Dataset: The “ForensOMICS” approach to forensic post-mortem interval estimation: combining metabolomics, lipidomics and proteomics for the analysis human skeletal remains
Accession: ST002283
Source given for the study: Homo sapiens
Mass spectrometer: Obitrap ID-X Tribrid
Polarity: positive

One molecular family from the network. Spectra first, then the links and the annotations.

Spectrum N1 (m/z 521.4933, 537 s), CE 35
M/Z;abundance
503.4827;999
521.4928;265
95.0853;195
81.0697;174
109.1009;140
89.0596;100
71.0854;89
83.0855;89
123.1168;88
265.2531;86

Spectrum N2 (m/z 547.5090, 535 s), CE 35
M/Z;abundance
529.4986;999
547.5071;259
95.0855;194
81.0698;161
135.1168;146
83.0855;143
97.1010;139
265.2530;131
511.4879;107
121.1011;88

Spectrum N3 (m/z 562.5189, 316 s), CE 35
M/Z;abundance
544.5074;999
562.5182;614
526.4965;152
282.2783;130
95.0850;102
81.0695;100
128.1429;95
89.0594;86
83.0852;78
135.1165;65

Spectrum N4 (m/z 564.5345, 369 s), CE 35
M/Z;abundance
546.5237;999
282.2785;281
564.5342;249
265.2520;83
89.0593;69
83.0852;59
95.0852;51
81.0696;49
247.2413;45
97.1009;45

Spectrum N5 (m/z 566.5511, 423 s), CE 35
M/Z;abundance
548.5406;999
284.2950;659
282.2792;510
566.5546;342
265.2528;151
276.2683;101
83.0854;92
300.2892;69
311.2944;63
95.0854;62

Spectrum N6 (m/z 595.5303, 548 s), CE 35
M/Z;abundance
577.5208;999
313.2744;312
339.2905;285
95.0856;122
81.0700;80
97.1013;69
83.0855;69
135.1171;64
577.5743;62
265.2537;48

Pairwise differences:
N6 = N1 +C3H6O2 (74.0370)
N6 = N2 +CH4O2 (48.0213)
N4 = N1 +C2H5N (43.0412)
N3 = N1 +C2H3N (41.0256)
N5 = N4 +H2 (2.0167)

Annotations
N6: Peaks explained: 577.5208 C37H69O4+, 313.2744 C19H37O3+. Ion C37H71O5+, likely [M+H]+ of C37H70O5; structure open. Likely class: Glycerolipids.
N1: Peaks explained: 503.4827 C34H63O2+, 109.1009 C8H13+, 95.0853 C7H11+, 81.0697 C6H9+. Best ion formula, uncertain: C34H65O3+.
N2: Best ion formula, uncertain: C36H67O3+. Likely class: Fatty Acyls.
N4: Ion formula C36H70NO3+; adduct and structure open.
N3: Main product ions: 544.5074 C36H66NO2+, 526.4965 C36H64NO+, 282.2783 C18H36NO+, 95.0850 C7H11+. Best ion formula, uncertain: C36H68NO3+.
N5: Main product ions: 548.5406 C36H70NO2+, 284.2950 C18H38NO+, 282.2792 C18H36NO+, 276.2683 C19H34N+, 265.2528 C18H33O+, 83.0854 C6H11+. Ion C36H72NO3+, likely [M+H]+ of C36H71NO3; structure open.
